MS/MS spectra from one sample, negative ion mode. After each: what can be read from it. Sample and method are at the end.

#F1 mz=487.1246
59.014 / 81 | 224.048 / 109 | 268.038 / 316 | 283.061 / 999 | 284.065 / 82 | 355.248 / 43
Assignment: Ion C24H23O11-, likely [M-H]- of C24H24O11; structure open. Class: Isoflavonoids. CE 27.5.
Chance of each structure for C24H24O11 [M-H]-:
- COc1ccc(-c2coc3cc(OC4OC(CO)C(O)C(O)C4OC(C)=O)cc(O)c3c2=O)cc1 (in silico) (0.11)
- COc1ccc(-c2coc3cc(OC4OC(COC(C)=O)C(O)C(O)C4O)cc(O)c3c2=O)cc1 (in silico) (0.04)
- none of these (0.85)
Peaks:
- 59.014 = C2H3O2-
- 224.048 = C14H8O3-•
- 268.038 = C15H8O5-•
- 283.061 = C16H11O5-

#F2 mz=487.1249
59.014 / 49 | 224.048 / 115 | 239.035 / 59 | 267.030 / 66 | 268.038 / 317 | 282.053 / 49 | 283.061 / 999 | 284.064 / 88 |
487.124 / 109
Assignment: Ion C24H23O11-, likely [M-H]- of C24H24O11; structure open. CE 27.5.
Chance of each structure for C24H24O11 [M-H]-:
- COc1ccc(-c2coc3cc(OC4OC(CO)C(O)C(O)C4OC(C)=O)cc(O)c3c2=O)cc1 (in silico) (0.11)
- COc1ccc(-c2coc3cc(OC4OC(COC(C)=O)C(O)C(O)C4O)cc(O)c3c2=O)cc1 (in silico) (0.04)
- none of these (0.85)
Peaks:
- 59.014 = C2H3O2-
- 224.048 = C14H8O3-•
- 268.038 = C15H8O5-•
- 283.061 = C16H11O5-
- 487.124 = C24H23O11- (precursor)

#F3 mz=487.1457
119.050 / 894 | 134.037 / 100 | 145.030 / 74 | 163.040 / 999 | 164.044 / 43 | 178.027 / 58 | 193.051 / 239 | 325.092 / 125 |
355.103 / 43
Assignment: Ion C21H27O13-, likely [M-H]- of C21H28O13; structure open. CE 27.5.
Peaks:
- 119.050 = C8H7O-
- 134.037 = C8H6O2-•
- 145.030 = C9H5O2-
- 163.040 = C9H7O3-
- 193.051 = C10H9O4-
- 355.103 = C16H19O9-

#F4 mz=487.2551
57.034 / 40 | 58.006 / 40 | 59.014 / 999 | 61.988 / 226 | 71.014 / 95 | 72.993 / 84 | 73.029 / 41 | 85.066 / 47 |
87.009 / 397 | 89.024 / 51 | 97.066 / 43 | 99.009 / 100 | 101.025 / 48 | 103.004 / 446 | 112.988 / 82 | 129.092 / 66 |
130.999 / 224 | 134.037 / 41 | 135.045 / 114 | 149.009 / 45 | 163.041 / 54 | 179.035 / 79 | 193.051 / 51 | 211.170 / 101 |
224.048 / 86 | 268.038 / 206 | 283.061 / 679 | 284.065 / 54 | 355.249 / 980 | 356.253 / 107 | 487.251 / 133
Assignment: Ion formula C24H39O10-; adduct and structure open. CE 27.5.
Peaks:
- 57.034 = C3H5O-
- 59.014 = C2H3O2-
- 71.014 = C3H3O2-
- 72.993 = C2HO3-
- 73.029 = C3H5O2-
- 85.066 = C5H9O-
- 87.009 = C3H3O3-
- 89.024 = C3H5O3-
- 97.066 = C6H9O-
- 99.009 = C4H3O3-
- 101.025 = C4H5O3-
- 103.004 = C3H3O4-
- 112.988 = C4HO4-
- 129.092 = C7H13O2-
- 130.999 = C4H3O5-
- 135.045 = C8H7O2-
- 149.009 = C4H5O6-
- 163.041 = C9H7O3-
- 179.035 = C9H7O4-
- 193.051 = C10H9O4-
- 211.170 = C13H23O2-
- 487.251 = C24H39O10- (precursor)

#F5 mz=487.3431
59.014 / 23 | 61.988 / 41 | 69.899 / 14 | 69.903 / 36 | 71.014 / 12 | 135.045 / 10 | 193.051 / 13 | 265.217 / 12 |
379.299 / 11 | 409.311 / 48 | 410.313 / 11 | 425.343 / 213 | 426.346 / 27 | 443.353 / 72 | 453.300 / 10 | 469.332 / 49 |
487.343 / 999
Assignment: Ion formula C30H47O5-; adduct and structure open. CE 27.5.
Peaks:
- 59.014 = C2H3O2-
- 71.014 = C3H3O2-
- 135.045 = C8H7O2-
- 193.051 = C10H9O4-
- 409.311 = C28H41O2- (loss of C2H6O3)
- 425.343 = C29H45O2- (loss of CH2O3)
- 443.353 = C29H47O3- (loss of CO2)
- 487.343 = C30H47O5- (precursor)

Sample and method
Source given for the study: Pterocarpus macrocarpus
Acquired on: Q Exactive
Data set: Reference metabolome of Pterocarpus macrocarpus, several tissues, redundant spectra removed
